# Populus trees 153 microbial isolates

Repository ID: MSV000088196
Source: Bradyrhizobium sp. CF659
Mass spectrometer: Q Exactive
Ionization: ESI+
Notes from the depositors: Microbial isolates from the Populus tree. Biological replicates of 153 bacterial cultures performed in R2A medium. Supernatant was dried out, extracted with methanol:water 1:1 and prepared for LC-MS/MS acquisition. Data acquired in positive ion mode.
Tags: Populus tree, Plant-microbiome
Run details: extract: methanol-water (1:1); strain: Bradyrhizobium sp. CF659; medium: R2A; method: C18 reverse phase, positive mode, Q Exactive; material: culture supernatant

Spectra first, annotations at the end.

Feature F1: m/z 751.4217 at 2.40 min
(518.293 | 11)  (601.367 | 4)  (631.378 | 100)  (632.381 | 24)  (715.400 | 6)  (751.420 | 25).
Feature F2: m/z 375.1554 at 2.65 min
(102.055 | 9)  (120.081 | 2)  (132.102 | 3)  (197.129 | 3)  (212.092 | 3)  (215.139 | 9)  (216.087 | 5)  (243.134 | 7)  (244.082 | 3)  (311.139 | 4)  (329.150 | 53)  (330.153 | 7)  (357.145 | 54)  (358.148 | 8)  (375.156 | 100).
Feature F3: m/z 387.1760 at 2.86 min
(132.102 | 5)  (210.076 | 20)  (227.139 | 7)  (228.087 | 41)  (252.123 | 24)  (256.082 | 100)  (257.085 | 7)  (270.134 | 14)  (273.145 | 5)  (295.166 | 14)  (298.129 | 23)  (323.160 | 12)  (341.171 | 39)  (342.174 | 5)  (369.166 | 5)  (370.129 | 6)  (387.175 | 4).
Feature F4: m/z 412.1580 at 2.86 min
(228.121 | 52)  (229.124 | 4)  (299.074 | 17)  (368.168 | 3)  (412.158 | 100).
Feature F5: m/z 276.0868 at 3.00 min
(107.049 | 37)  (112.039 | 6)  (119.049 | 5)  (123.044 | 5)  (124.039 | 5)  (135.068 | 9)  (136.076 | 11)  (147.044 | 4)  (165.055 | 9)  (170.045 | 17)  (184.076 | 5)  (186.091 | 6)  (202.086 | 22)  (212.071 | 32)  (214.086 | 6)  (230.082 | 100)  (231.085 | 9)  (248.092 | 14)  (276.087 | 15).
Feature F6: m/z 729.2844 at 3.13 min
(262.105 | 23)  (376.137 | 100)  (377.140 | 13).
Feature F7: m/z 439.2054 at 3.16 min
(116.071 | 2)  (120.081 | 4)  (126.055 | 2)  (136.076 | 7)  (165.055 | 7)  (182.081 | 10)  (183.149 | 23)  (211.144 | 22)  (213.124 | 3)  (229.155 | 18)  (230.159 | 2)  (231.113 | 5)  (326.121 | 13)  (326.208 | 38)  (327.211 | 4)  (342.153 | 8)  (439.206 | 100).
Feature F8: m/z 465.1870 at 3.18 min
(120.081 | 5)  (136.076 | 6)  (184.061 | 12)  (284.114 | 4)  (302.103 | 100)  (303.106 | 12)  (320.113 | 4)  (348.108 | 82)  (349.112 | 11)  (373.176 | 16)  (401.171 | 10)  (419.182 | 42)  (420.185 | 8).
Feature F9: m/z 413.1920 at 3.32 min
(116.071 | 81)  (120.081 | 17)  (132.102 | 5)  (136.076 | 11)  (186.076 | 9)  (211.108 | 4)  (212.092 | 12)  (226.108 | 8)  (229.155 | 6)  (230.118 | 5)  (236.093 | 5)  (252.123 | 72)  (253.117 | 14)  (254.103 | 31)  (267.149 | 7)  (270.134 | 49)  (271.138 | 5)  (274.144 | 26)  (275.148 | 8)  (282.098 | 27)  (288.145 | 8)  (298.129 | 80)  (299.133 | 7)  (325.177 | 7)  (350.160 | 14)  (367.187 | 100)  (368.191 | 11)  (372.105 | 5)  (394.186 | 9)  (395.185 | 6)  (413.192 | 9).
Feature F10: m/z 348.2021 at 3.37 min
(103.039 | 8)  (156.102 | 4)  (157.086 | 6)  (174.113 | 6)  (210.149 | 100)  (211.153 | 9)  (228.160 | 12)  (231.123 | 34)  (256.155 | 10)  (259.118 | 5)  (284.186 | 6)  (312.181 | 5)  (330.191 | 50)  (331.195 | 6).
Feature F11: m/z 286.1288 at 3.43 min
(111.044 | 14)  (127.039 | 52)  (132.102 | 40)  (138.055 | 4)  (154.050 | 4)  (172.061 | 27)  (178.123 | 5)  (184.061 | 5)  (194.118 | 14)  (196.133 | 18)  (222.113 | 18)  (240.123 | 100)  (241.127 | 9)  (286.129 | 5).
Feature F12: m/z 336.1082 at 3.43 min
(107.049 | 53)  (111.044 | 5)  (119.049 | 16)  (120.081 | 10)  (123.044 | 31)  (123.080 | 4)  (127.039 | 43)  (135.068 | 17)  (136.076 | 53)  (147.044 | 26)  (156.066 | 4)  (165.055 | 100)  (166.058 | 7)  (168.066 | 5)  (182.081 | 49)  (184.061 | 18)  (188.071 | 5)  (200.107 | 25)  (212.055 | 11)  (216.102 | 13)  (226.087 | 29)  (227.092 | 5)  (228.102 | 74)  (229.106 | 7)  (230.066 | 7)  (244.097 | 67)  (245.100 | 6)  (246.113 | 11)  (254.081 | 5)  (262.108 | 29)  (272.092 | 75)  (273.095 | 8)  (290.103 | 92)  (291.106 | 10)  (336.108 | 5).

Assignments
F1 (751.4217): C41H52FN10O3+ fits the precursor and fragments; [M+H]+ of C41H51FN10O3. Structure not assigned.
Peak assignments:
  m/z 715.400 C41H48FN10O+
  m/z 751.420 C41H52FN10O3+ (precursor)
F2 (375.1554): Ion C19H23N2O6+, likely [M+H]+ of C19H22N2O6; structure open.
Peak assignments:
  m/z 102.055 C4H8NO2+
  m/z 132.102 C6H14NO2+
  m/z 197.129 C10H17N2O2+
  m/z 212.092 C10H14NO4+
  m/z 216.087 C9H14NO5+
  m/z 243.134 C11H19N2O4+
  m/z 244.082 C10H14NO6+
  m/z 311.139 C18H19N2O3+
  m/z 329.150 C18H21N2O4+
  m/z 357.145 C19H21N2O5+
  m/z 375.156 C19H23N2O6+ (precursor)
F3 (387.1760): Ion C17H27N2O8+, likely [M+H]+ of C17H26N2O8; structure open. Likely class: Carboxylic acids and derivatives.
Peak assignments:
  m/z 132.102 C6H14NO2+
  m/z 210.076 C10H12NO4+
  m/z 227.139 C11H19N2O3+
  m/z 228.087 C10H14NO5+
  m/z 252.123 C13H18NO4+
  m/z 256.082 C11H14NO6+
  m/z 270.134 C13H20NO5+
  m/z 273.145 C12H21N2O5+
  m/z 295.166 C15H23N2O4+
  m/z 298.129 C14H20NO6+
  m/z 323.160 C16H23N2O5+
  m/z 341.171 C16H25N2O6+
  m/z 369.166 C17H25N2O7+
  m/z 387.175 C17H27N2O8+ (precursor)
F4 (412.1580): Ion C17H27NNaO9+, likely [M+Na]+ of C17H27NO9; structure open. Likely class: Carboxylic acids and derivatives. This ion alone may not settle the call.
Peak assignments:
  m/z 228.121 C9H19NNaO4+
  m/z 299.074 C11H16NaO8+
  m/z 368.168 C16H27NNaO7+
  m/z 412.158 C17H27NNaO9+ (precursor)
F5 (276.0868): Composition C14H14NO5+; not identified further. Likely class: Carboxylic acids and derivatives.
Peak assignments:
  m/z 107.049 C7H7O+
  m/z 112.039 C5H6NO2+
  m/z 119.049 C8H7O+
  m/z 123.044 C7H7O2+
  m/z 124.039 C6H6NO2+
  m/z 136.076 C8H10NO+
  m/z 147.044 C9H7O2+
  m/z 165.055 C9H9O3+
  m/z 170.045 C7H8NO4+
  m/z 184.076 C12H10NO+
  m/z 186.091 C12H12NO+
  m/z 202.086 C12H12NO2+
  m/z 212.071 C13H10NO2+
  m/z 214.086 C13H12NO2+
  m/z 230.082 C13H12NO3+
  m/z 248.092 C13H14NO4+
  m/z 276.087 C14H14NO5+ (precursor)
F6 (729.2844): Ion C34H46N2NaO14+, likely [2M+Na]+ of C17H23NO7; structure open. Likely class: Carboxylic acids and derivatives. This ion alone may not settle the call. (p = 0.92).
Peak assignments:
  m/z 262.105 C12H17NNaO4+
  m/z 376.137 C17H23NNaO7+
F7 (439.2054): Ion C19H32N2NaO8+, likely [M+Na]+ of C19H32N2O8; structure open. Likely class: Carboxylic acids and derivatives. This ion alone may not settle the call. (p = 0.93).
Peak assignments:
  m/z 116.071 C5H10NO2+
  m/z 126.055 C6H8NO2+
  m/z 136.076 C8H10NO+
  m/z 165.055 C9H9O3+
  m/z 182.081 C9H12NO3+
  m/z 183.149 C10H19N2O+
  m/z 211.144 C11H19N2O2+
  m/z 213.124 C10H17N2O3+
  m/z 229.155 C11H21N2O3+
  m/z 231.113 C13H15N2O2+
  m/z 326.121 C13H21NNaO7+
  m/z 342.153 C14H25NNaO7+
  m/z 439.206 C19H32N2NaO8+ (precursor)
F8 (465.1870): Ion C22H29N2O9+, likely [M+H]+ of C22H28N2O9; structure open.
Peak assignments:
  m/z 136.076 C8H10NO+
  m/z 184.061 C8H10NO4+
  m/z 284.114 C13H18NO6+
  m/z 302.103 C16H16NO5+
  m/z 320.113 C16H18NO6+
  m/z 348.108 C17H18NO7+
  m/z 373.176 C20H25N2O5+
  m/z 401.171 C21H25N2O6+
  m/z 419.182 C21H27N2O7+
F9 (413.1920): Ion C19H29N2O8+, likely [M+H]+ of C19H28N2O8; structure open. Likely class: Carboxylic acids and derivatives. (p = 0.88).
Peak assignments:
  m/z 116.071 C5H10NO2+
  m/z 132.102 C6H14NO2+
  m/z 136.076 C8H10NO+
  m/z 186.076 C8H12NO4+
  m/z 211.108 C10H15N2O3+
  m/z 212.092 C10H14NO4+
  m/z 226.108 C11H16NO4+
  m/z 229.155 C11H21N2O3+
  m/z 230.118 C14H16NO2+
  m/z 252.123 C13H18NO4+
  m/z 254.103 C12H16NO5+
  m/z 267.149 C17H19N2O+
  m/z 270.134 C13H20NO5+
  m/z 274.144 C16H20NO3+
  m/z 282.098 C13H16NO6+
  m/z 288.145 C13H22NO6+
  m/z 298.129 C14H20NO6+
  m/z 325.177 C16H25N2O5+
  m/z 350.160 C18H24NO6+
  m/z 367.187 C18H27N2O6+
  m/z 413.192 C19H29N2O8+ (precursor)
F10 (348.2021): Ion C16H30NO7+, likely [M+H]+ of C16H29NO7; structure open. Likely class: Carboxylic acids and derivatives.
Peak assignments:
  m/z 103.039 C4H7O3+
  m/z 156.102 C8H14NO2+
  m/z 157.086 C8H13O3+
  m/z 174.113 C8H16NO3+
  m/z 210.149 C12H20NO2+
  m/z 228.160 C12H22NO3+
  m/z 231.123 C11H19O5+
  m/z 256.155 C13H22NO4+
  m/z 259.118 C12H19O6+
  m/z 284.186 C15H26NO4+
  m/z 312.181 C16H26NO5+
  m/z 330.191 C16H28NO6+
F11 (286.1288): Composition C13H20NO6+; not identified further. Likely class: Carboxylic acids and derivatives.
Peak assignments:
  m/z 111.044 C6H7O2+
  m/z 127.039 C6H7O3+
  m/z 132.102 C6H14NO2+
  m/z 138.055 C7H8NO2+
  m/z 154.050 C7H8NO3+
  m/z 172.061 C7H10NO4+
  m/z 178.123 C11H16NO+
  m/z 184.061 C8H10NO4+
  m/z 194.118 C11H16NO2+
  m/z 196.133 C11H18NO2+
  m/z 222.113 C12H16NO3+
  m/z 240.123 C12H18NO4+
  m/z 286.129 C13H20NO6+ (precursor)
F12 (336.1082): Composition C16H18NO7+; not identified further. Likely class: Carboxylic acids and derivatives.
Peak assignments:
  m/z 107.049 C7H7O+
  m/z 111.044 C6H7O2+
  m/z 119.049 C8H7O+
  m/z 123.044 C7H7O2+
  m/z 123.080 C8H11O+
  m/z 127.039 C6H7O3+
  m/z 135.068 C8H9NO+•
  m/z 136.076 C8H10NO+
  m/z 147.044 C9H7O2+
  m/z 156.066 C7H10NO3+
  m/z 165.055 C9H9O3+
  m/z 168.066 C8H10NO3+
  m/z 182.081 C9H12NO3+
  m/z 184.061 C8H10NO4+
  m/z 188.071 C11H10NO2+
  m/z 200.107 C13H14NO+
  m/z 212.055 C9H10NO5+
  m/z 216.102 C13H14NO2+
  m/z 226.087 C14H12NO2+
  m/z 228.102 C14H14NO2+
  m/z 230.066 C9H12NO6+
  m/z 244.097 C14H14NO3+
  m/z 246.113 C14H16NO3+
  m/z 254.081 C15H12NO3+
  m/z 262.108 C14H16NO4+
  m/z 272.092 C15H14NO4+
  m/z 290.103 C15H16NO5+
  m/z 336.108 C16H18NO7+ (precursor)
